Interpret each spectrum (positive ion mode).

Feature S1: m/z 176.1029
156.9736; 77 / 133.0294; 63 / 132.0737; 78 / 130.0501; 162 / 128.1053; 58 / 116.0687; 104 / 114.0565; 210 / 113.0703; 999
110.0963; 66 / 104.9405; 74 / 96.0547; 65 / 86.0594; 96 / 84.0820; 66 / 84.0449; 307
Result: Likely formula C6H13N3O3 ([M+H]+, ion C6H14N3O3+). Class: Carboxylic acids and derivatives. (p = 0.98). Retention 0.3 min.
Possible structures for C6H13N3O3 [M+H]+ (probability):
Citrulline, NC(=O)NCCCC(N)C(=O)O 28%
2,5,6-triamino-6-hydroxyhex-5-enoic acid, NC(O)=C(N)CCC(N)C(=O)O 3%
not listed 69%
Peak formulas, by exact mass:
84.0449 = C4H6NO+ loss of C2H8N2O2
86.0594 = C4H8NO+ loss of C2H6N2O2
113.0703 = C5H9N2O+ loss of CH5NO2
130.0501 = C5H8NO3+ loss of CH6N2

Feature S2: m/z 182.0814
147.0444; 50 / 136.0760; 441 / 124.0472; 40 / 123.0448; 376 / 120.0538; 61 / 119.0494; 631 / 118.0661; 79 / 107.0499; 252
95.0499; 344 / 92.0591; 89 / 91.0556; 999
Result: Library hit: Tyrosine; C9H11NO3; [M+H]+; NC(Cc1ccc(O)cc1)C(=O)O. No standard was run, so an isomer is possible. Belongs to Organic acids and derivatives > Carboxylic acids and derivatives. Retention 0.3 min.
Peak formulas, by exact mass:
95.0499 = C6H7O+ loss of C3H5NO2
107.0499 = C7H7O+ hydroxybenzyl
119.0494 = C8H7O+ loss of CH5NO2
123.0448 = C7H7O2+ loss of C2H5NO
136.0760 = C8H10NO+ tyrosine immonium

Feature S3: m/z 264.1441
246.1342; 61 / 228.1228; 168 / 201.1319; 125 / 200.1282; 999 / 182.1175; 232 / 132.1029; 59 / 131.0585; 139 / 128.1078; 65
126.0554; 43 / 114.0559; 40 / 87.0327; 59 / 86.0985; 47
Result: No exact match. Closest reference: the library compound, CC(C)(C)C(N)C(=O)OCC(=O)C(O)C(O)C(O)CO ([M+H]+ 294.1547), shifted by -30.0106 (-CH2O). That gives C11H21NO6 ([M+H]+). Treat the relationship as a lead only. Retention 0.4 min.
Peak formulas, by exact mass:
126.0554 = C6H8NO2+
128.1078 = C7H14NO+
132.1029 = C6H14NO2+
182.1175 = C10H16NO2+ loss of CH6O4
200.1282 = C10H18NO3+ loss of CH2O2 + H2O
228.1228 = C11H18NO4+ loss of 2 H2O
246.1342 = C11H20NO5+ loss of H2O

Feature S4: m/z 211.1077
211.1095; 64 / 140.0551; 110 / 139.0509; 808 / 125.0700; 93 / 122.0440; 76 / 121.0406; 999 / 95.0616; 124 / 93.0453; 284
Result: Likely formula C10H14N2O3 ([M+H]+, ion C10H15N2O3+). (p = 0.99). Retention 0.4 min.
Possible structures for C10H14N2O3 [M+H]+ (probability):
COCCCOC(=O)C=Cc1cnc[nH]1 (in silico) 12%
CC(O)C(C)OC(=O)C=Cc1cnc[nH]1 (in silico) 3%
not listed 85%
Peak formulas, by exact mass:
93.0453 = C5H5N2+
121.0406 = C6H5N2O+ loss of C4H10O2
139.0509 = C6H7N2O2+ loss of C4H8O
211.1095 = C10H15N2O3+ (precursor)

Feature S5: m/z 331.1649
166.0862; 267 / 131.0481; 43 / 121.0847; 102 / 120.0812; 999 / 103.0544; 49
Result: The ion is C18H23N2O4+. Class: Carboxylic acids and derivatives. (p = 1.00). Retention 0.5 min.
Possible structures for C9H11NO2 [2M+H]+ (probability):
Phenylalanine, NC(Cc1ccccc1)C(=O)O 30%
not listed 70%
Peak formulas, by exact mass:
103.0544 = C8H7+
120.0812 = C8H10N+
166.0862 = C9H12NO2+

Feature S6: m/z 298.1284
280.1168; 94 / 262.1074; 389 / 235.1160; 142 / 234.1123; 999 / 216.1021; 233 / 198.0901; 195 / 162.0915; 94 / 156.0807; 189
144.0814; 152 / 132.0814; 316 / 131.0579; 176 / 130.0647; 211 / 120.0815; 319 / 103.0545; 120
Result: Likely formula C14H19NO6 ([M+H]+, ion C14H20NO6+). Class: Carboxylic acids and derivatives. (p = 0.99). Retention 0.5 min.
Possible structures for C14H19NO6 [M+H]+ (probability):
O=C(O)C(Cc1ccccc1)NCC1(O)OCC(O)C1O 28%
O=CC(NC(Cc1ccccc1)C(=O)O)C(O)C(O)CO (in silico) 5%
O=C(O)C(Cc1ccccc1)N=CC(O)C(O)C(O)CO (in silico) 3%
not listed 64%
Peak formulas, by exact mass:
103.0545 = C8H7+
120.0815 = C8H10N+
130.0647 = C9H8N+
132.0814 = C9H10N+
144.0814 = C10H10N+
156.0807 = C11H10N+
162.0915 = C10H12NO+
216.1021 = C13H14NO2+ loss of CH6O4
234.1123 = C13H16NO3+ loss of CH2O2 + H2O
262.1074 = C14H16NO4+ loss of 2 H2O

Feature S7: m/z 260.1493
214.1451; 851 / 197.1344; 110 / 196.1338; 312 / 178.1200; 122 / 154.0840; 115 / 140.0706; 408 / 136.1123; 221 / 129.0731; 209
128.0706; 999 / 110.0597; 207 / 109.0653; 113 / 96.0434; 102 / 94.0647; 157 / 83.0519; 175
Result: The ion is C12H22NO5+. Class: Carboxylic acids and derivatives. (p = 0.98). Retention 0.6 min.
Peak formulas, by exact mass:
94.0647 = C6H8N+
109.0653 = C7H9O+
110.0597 = C6H8NO+
128.0706 = C6H10NO2+
136.1123 = C9H14N+
140.0706 = C7H10NO2+
196.1338 = C11H18NO2+ loss of CH2O2 + H2O
214.1451 = C11H20NO3+ loss of CH2O2

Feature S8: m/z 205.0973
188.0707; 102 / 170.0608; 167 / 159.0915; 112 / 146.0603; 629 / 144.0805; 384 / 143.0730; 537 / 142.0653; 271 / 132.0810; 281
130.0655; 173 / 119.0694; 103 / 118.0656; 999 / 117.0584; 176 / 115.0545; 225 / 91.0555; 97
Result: Tryptophan, C11H12N2O2, [M+H]+, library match (level 2). SMILES c1[nH]c2ccccc2c1CC(N)C(=O)O. Compound class: Organoheterocyclic compounds / Indoles and derivatives. Retention 0.8 min.
Peak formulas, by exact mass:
115.0545 = C9H7+ loss of C2H6N2O2
117.0584 = C8H7N+•
118.0656 = C8H8N+ loss of C3H5NO2
130.0655 = C9H8N+ indolylmethyl (quinolinium)
132.0810 = C9H10N+ loss of C2H3NO2
142.0653 = C10H8N+ loss of CH5NO2
143.0730 = C10H9N+•
144.0805 = C10H10N+ loss of CH3NO2
146.0603 = C9H8NO+ loss of C2H5NO
159.0915 = C10H11N2+ tryptophan immonium
170.0608 = C11H8NO+ loss of H2O + NH3
188.0707 = C11H10NO2+ loss of NH3

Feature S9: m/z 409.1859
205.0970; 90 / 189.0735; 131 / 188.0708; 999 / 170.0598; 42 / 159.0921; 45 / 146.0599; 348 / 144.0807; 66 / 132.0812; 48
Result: The ion is C22H25N4O4+. Class: Indoles and derivatives. (p = 0.99). Retention 0.8 min.
Possible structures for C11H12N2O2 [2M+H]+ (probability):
Tryptophan, NC(Cc1c[nH]c2ccccc12)C(=O)O 30%
not listed 70%
Peak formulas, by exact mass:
132.0812 = C9H10N+
144.0807 = C10H10N+
146.0599 = C9H8NO+
159.0921 = C10H11N2+
170.0598 = C11H8NO+
188.0708 = C11H10NO2+
205.0970 = C11H13N2O2+

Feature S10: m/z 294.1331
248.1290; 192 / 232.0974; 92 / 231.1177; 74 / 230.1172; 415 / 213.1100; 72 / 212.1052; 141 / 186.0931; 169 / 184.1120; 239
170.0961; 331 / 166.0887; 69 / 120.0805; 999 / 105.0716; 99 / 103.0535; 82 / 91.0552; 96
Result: Likely formula C15H19NO5 ([M+H]+, ion C15H20NO5+). Class: Carboxylic acids and derivatives. (p = 0.96). Retention 1.2 min.
Possible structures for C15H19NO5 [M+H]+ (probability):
CC(=O)C(CCC(=O)O)NC(Cc1ccccc1)C(=O)O (in silico) 17%
not listed 83%
Peak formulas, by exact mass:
91.0552 = C7H7+
103.0535 = C8H7+
120.0805 = C8H10N+
170.0961 = C12H12N+
184.1120 = C13H14N+
212.1052 = C11H16O4+•
230.1172 = C14H16NO2+ loss of CH2O2 + H2O
232.0974 = C13H14NO3+ loss of C2H6O2
248.1290 = C14H18NO3+ loss of CH2O2

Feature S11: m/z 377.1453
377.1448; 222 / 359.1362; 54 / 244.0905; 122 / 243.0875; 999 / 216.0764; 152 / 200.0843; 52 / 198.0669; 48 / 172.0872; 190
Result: Tentative: Riboflavin (C17H20N4O6, [M+H]+), Cc1cc2nc3c(O)nc(=O)nc-3n(CC(O)C(O)C(O)CO)c2cc1C, or a close isomer. (Pteridines and derivatives). Retention 2.8 min.
Peak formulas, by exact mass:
172.0872 = C10H10N3+
198.0669 = C11H8N3O+
359.1362 = C17H19N4O5+ loss of H2O
377.1448 = C17H21N4O6+ (precursor)

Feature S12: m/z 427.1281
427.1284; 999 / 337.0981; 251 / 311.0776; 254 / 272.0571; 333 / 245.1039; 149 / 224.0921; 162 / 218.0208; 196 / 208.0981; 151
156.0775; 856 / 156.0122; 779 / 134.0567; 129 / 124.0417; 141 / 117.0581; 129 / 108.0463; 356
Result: Likely formula C17H22N4O7S ([M+H]+, ion C17H23N4O7S+). Class: Benzene and substituted derivatives. (p = 0.91). Retention 3.6 min.
Peak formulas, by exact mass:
117.0581 = C8H7N+•
134.0567 = C3H8N3O3+
156.0122 = C6H6NO2S+
156.0775 = C6H10N3O2+
208.0981 = C11H14NO3+
224.0921 = C11H14NO4+
245.1039 = C12H13N4O2+
272.0571 = C9H12N4O4S+•
311.0776 = C15H11N4O4+
427.1284 = C17H23N4O7S+ (precursor)

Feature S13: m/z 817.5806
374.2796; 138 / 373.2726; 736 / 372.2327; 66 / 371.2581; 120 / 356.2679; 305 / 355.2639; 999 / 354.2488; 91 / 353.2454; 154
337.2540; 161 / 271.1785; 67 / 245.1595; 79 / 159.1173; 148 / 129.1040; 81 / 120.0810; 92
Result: The ion is C48H81O10+. Class: Steroids and steroid derivatives. (p = 1.00). Retention 4.9 min.
Possible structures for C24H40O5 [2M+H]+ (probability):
cholic acid, CC(CCC(=O)O)C1CCC2C3C(O)CC4CC(O)CCC4(C)C3CC(O)C12C 30%
not listed 70%
Peak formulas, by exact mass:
159.1173 = C12H15+
337.2540 = C24H33O+
355.2639 = C24H35O2+
371.2581 = C24H35O3+
373.2726 = C24H37O3+

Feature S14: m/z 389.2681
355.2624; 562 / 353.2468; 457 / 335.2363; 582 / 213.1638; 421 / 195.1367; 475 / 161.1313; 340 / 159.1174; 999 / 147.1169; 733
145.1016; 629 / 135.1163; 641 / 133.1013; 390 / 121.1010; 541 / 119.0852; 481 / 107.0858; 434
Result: Likely formula C24H36O4 ([M+H]+, ion C24H37O4+). Class: Steroids and steroid derivatives. (p = 0.79). Retention 5.0 min.
Peak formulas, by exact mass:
107.0858 = C8H11+
119.0852 = C9H11+
121.1010 = C9H13+
133.1013 = C10H13+
135.1163 = C10H15+
145.1016 = C11H13+
147.1169 = C11H15+
159.1174 = C12H15+
213.1638 = C16H21+
335.2363 = C24H31O+ loss of 3 H2O
353.2468 = C24H33O2+ loss of 2 H2O

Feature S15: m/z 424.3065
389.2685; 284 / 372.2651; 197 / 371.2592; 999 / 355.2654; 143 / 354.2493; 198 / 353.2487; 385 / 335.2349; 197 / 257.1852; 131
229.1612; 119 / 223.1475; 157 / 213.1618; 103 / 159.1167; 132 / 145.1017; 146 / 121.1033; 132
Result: Likely formula C24H38O5 ([M+NH4]+, ion C24H42NO5+). Class: Steroids and steroid derivatives. (p = 0.91). Retention 5.2 min.
Possible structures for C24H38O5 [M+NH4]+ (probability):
3-alpha-7-beta-12-keto, CC(CCC(=O)O)C1CCC2C3C(O)CC4CC(O)CCC4(C)C3CC(=O)C12C 28%
7-Ketodeoxycholic acid, CC(CCC(=O)O)C1CCC2C3C(=O)CC4CC(O)CCC4(C)C3CC(O)C12C 10%
not listed 62%
Peak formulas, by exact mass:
145.1017 = C11H13+
159.1167 = C12H15+
223.1475 = C17H19+
353.2487 = C24H33O2+ loss of H9NO3
371.2592 = C24H35O3+ loss of 2 H2O + NH3
389.2685 = C24H37O4+ loss of H2O + NH3

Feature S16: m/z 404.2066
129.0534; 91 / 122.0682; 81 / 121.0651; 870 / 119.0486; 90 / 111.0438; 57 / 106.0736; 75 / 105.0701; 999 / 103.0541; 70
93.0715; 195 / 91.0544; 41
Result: Likely formula C22H26O6 ([M+NH4]+, ion C22H30NO6+). (p = 0.95). Retention 5.3 min.
Possible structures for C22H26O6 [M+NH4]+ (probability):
Cc1ccc(C2OC3COC(c4ccc(C)cc4)OC3C(C(O)CO)O2)cc1 47%
Cc1ccc(C2OCC(C(O)C(O)C3COC(c4ccc(C)cc4)O3)O2)cc1 9%
Cc1ccccc1C1OC2COC(c3ccccc3C)OC2C(C(O)CO)O1 4%
Cc1ccc(C2OCC(C3OC(c4ccc(C)cc4)OC3C(O)CO)O2)cc1 3%
not listed 37%
Peak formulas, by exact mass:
91.0544 = C7H7+
103.0541 = C8H7+
105.0701 = C8H9+
111.0438 = C6H7O2+
119.0486 = C8H7O+
121.0651 = C8H9O+

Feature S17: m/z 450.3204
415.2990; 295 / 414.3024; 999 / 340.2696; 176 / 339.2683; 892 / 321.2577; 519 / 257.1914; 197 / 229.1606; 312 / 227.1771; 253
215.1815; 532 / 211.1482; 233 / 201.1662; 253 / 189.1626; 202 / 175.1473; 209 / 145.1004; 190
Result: Putatively glycodeoxycholic acid (C26H43NO5, [M+H]+): O=C(CCC(C)C1CCC2C3CCC4CC(O)CCC4(C)C3CC(O)C12C)NCC(=O)O Stereochemistry is not determined. Class: Steroids and steroid derivatives. Retention 5.4 min.
Peak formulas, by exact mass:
145.1004 = C11H13+
211.1482 = C16H19+
257.1914 = C18H25O+
321.2577 = C24H33+
339.2683 = C24H35O+
414.3024 = C26H40NO3+ loss of 2 H2O

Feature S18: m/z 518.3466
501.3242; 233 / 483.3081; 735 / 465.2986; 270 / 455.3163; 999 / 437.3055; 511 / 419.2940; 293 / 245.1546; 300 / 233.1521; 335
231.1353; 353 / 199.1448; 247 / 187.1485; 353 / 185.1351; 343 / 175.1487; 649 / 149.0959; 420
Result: Likely formula C30H44O6 ([M+NH4]+, ion C30H48NO6+). (p = 0.96). Retention 5.6 min.
Peak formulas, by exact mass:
149.0959 = C10H13O+
175.1487 = C13H19+
187.1485 = C14H19+
245.1546 = C16H21O2+
419.2940 = C29H39O2+ loss of CH9NO4
437.3055 = C29H41O3+ loss of CH7NO3
455.3163 = C29H43O4+ loss of CH5NO2
465.2986 = C30H41O4+ loss of 2 H2O + NH3
501.3242 = C30H45O6+ loss of NH3

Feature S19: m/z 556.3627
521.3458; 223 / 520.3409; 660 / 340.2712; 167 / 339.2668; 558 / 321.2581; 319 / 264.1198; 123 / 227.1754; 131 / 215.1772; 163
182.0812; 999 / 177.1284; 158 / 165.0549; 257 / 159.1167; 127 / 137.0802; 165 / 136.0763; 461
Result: [M+H]+ of C33H49NO6: Tyr-DCA, CC(CCC(=O)NC(Cc1ccc(O)cc1)C(=O)O)C1CCC2C3CCC4CC(O)CCC4(C)C3CC(O)C12C, or an isomer much like it. Class: Steroids and steroid derivatives. (p = 0.93). Retention 5.6 min.
Possible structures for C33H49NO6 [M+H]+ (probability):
Tyr-DCA, CC(CCC(=O)NC(Cc1ccc(O)cc1)C(=O)O)C1CCC2C3CCC4CC(O)CCC4(C)C3CC(O)C12C 41%
Tyr-CDCA, CC(CCC(=O)NC(Cc1ccc(O)cc1)C(=O)O)C1CCC2C3C(O)CC4CC(O)CCC4(C)C3CCC12C 8%
not listed 51%
Peak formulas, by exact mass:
136.0763 = C8H10NO+
159.1167 = C12H15+
165.0549 = C9H9O3+
177.1284 = C12H17O+
182.0812 = C9H12NO3+
321.2581 = C24H33+
520.3409 = C33H46NO4+ loss of 2 H2O

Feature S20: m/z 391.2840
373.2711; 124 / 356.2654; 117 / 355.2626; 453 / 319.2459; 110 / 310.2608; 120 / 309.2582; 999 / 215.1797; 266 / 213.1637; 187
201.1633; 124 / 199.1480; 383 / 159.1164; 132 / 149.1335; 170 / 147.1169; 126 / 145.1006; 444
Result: [M+H]+ of 12-Ketolithocholic acid (C24H38O4); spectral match. C1(C(C)CCC(=O)O)CCC2C3CCC4CC(O)CCC4(C)C3CC(=O)C12C. Belongs to Lipids and lipid-like molecules > Steroids and steroid derivatives. Retention 5.7 min.
Peak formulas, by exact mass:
145.1006 = C11H13+
147.1169 = C11H15+
149.1335 = C11H17+
159.1164 = C12H15+
199.1480 = C15H19+
201.1633 = C15H21+
213.1637 = C16H21+
215.1797 = C16H23+
309.2582 = C23H33+ loss of CH6O4
355.2626 = C24H35O2+ loss of 2 H2O

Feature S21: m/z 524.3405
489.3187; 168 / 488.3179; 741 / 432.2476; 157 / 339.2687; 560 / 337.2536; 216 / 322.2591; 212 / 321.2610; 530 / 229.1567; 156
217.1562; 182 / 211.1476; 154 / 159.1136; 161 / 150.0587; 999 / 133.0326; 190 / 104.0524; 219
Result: [M+H]+ of C29H49NO5S. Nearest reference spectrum Met-DCA, CSCCC(NC(=O)CCC(C)C1CCC2C3CCC4CC(O)CCC4(C)C3CC(O)C12C)C(=O)O; the fit is partial, so an isomer is as likely. The spectrum does not separate it from Met-CDCA (CSCCC(NC(=O)CCC(C)C1CCC2C3C(O)CC4CC(O)CCC4(C)C3CCC12C)C(=O)O). Retention 5.9 min.
Peak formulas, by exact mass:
104.0524 = C4H10NS+
133.0326 = C5H9O2S+
150.0587 = C5H12NO2S+
211.1476 = C16H19+
321.2610 = C21H37S+
322.2591 = C16H36NO5+
339.2687 = C24H35O+
488.3179 = C29H46NO3S+ loss of 2 H2O

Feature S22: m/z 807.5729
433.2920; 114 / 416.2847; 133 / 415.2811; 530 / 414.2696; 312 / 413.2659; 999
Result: The ion is C48H80NaO8+. Class: Steroids and steroid derivatives. (p = 0.96). Retention 6.0 min.
Peak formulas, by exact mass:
413.2659 = C24H38NaO4+
415.2811 = C24H40NaO4+
433.2920 = C24H42NaO5+

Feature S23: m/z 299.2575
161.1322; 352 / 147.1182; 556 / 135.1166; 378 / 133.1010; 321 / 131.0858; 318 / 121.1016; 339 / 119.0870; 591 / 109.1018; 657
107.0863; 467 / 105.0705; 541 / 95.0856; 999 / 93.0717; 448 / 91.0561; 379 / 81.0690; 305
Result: The ion is C18H35O3+. (p = 1.00). Retention 6.6 min.
Peak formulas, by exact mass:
81.0690 = C6H9+
95.0856 = C7H11+
105.0705 = C8H9+
107.0863 = C8H11+
109.1018 = C8H13+
121.1016 = C9H13+
131.0858 = C10H11+
133.1010 = C10H13+
135.1166 = C10H15+
161.1322 = C12H17+

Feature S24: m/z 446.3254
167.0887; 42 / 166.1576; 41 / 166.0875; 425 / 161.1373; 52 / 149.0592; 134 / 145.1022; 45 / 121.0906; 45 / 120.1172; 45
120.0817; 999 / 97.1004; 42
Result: The ion is C27H44NO4+. Class: Carboxylic acids and derivatives. (p = 0.99). Retention 6.8 min.
Peak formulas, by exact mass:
97.1004 = C7H13+
120.0817 = C8H10N+
145.1022 = C11H13+
149.0592 = C9H9O2+

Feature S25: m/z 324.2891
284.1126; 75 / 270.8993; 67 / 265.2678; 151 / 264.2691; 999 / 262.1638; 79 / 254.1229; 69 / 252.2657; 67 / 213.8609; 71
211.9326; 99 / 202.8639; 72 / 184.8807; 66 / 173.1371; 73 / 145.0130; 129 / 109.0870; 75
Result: The ion is C20H38NO2+. (p = 0.97). Retention 7.0 min.
Peak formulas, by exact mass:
264.2691 = C18H34N+ loss of C2H4O2

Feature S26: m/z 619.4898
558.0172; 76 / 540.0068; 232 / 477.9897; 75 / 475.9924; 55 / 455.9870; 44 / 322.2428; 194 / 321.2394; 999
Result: The ion is C36H68NaO6+. (p = 0.90). Retention 7.3 min.
Peak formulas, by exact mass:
321.2394 = C18H34NaO3+

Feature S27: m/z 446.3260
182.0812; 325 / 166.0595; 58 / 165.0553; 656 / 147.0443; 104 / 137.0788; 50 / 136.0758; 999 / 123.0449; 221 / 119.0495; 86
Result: The ion is C27H44NO4+. Class: Carboxylic acids and derivatives. (p = 1.00). Retention 7.6 min.
Peak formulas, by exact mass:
119.0495 = C8H7O+
123.0449 = C7H7O2+
136.0758 = C8H10NO+
147.0443 = C9H7O2+
165.0553 = C9H9O3+
182.0812 = C9H12NO3+

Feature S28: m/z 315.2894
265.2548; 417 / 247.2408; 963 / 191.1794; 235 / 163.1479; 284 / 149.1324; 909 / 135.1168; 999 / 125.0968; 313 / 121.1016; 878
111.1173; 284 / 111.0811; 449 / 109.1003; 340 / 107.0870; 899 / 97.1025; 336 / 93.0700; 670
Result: Likely formula C19H38O3 ([M+H]+, ion C19H39O3+). Class: Fatty Acyls. (p = 0.97). Retention 8.0 min.
Peak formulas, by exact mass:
93.0700 = C7H9+
111.0811 = C7H11O+
111.1173 = C8H15+
121.1016 = C9H13+
125.0968 = C8H13O+
135.1168 = C10H15+
149.1324 = C11H17+
163.1479 = C12H19+

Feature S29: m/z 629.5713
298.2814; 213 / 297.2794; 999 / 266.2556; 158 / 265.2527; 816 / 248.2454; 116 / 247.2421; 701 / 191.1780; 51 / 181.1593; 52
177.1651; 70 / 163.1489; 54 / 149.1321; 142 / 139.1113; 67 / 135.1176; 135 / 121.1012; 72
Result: The ion is C38H77O6+. Class: Fatty Acyls. (p = 0.99). Retention 8.0 min.
Peak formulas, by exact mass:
121.1012 = C9H13+
135.1176 = C10H15+
139.1113 = C9H15O+
149.1321 = C11H17+
163.1489 = C12H19+
181.1593 = C12H21O+
247.2421 = C18H31+
265.2527 = C18H33O+
297.2794 = C19H37O2+

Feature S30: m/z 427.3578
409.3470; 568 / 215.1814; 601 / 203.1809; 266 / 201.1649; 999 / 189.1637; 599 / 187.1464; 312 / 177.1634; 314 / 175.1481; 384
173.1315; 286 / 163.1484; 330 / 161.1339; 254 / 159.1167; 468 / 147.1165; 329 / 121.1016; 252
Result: The ion is C29H47O2+. (p = 1.00). Retention 8.2 min.
Peak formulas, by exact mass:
121.1016 = C9H13+
147.1165 = C11H15+
159.1167 = C12H15+
163.1484 = C12H19+
175.1481 = C13H19+
177.1634 = C13H21+
189.1637 = C14H21+
201.1649 = C15H21+
409.3470 = C29H45O+ loss of H2O

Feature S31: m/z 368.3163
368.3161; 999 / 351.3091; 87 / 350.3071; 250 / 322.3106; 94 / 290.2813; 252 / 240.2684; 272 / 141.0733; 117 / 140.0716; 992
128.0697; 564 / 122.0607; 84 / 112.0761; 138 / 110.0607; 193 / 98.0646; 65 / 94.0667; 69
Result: The ion is C22H42NO3+. (p = 0.94). Retention 8.4 min.
Peak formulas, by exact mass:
110.0607 = C6H8NO+
112.0761 = C6H10NO+
122.0607 = C7H8NO+
140.0716 = C7H10NO2+
240.2684 = C16H34N+
322.3106 = C21H40NO+ loss of CH2O2
350.3071 = C22H40NO2+ loss of H2O
368.3161 = C22H42NO3+ (precursor)

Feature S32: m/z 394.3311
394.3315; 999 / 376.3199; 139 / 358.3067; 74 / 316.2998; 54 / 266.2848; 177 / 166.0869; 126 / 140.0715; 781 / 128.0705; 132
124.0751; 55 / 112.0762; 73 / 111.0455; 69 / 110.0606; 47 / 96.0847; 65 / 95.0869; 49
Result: The ion is C24H44NO3+. (p = 0.96). Retention 8.5 min.
Peak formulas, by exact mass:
110.0606 = C6H8NO+
112.0762 = C6H10NO+
124.0751 = C7H10NO+
128.0705 = C6H10NO2+
140.0715 = C7H10NO2+
166.0869 = C9H12NO2+
266.2848 = C18H36N+
316.2998 = C22H38N+ loss of C2H6O3
376.3199 = C24H42NO2+ loss of H2O
394.3315 = C24H44NO3+ (precursor)

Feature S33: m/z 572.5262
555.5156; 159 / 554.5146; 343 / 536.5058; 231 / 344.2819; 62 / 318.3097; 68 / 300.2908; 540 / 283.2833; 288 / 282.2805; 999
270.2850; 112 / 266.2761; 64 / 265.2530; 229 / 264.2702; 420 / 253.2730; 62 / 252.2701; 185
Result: Likely formula C34H69NO5 ([M+H]+, ion C34H70NO5+). (p = 0.96). Retention 9.8 min.
Peak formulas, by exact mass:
252.2701 = C17H34N+
264.2702 = C18H34N+
265.2530 = C18H33O+
282.2805 = C18H36NO+
300.2908 = C18H38NO2+
536.5058 = C34H66NO3+ loss of 2 H2O
554.5146 = C34H68NO4+ loss of H2O

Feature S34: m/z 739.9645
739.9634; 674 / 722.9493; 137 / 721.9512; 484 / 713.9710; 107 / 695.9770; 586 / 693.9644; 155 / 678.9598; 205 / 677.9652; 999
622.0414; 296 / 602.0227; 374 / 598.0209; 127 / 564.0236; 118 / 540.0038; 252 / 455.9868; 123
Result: C22H11F3KN7O15P+ fits the precursor and fragments; [M+K]+ of C22H11F3N7O15P. Structure not assigned. Retention 12.5 min.
Peak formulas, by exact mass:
622.0414 = C22H11F3N7O12+
695.9770 = C21H11F3KN7O13P+ loss of CO2
721.9512 = C22H9F3KN7O14P+ loss of H2O

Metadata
Source: Mus musculus
MS platform: impact
Sample metadata: extract: methanol-water (1:1); health: healthy; material: caecum tissue; method: C18 RP-UHPLC, Bruker Maxis Impact, positive ESI
Dataset: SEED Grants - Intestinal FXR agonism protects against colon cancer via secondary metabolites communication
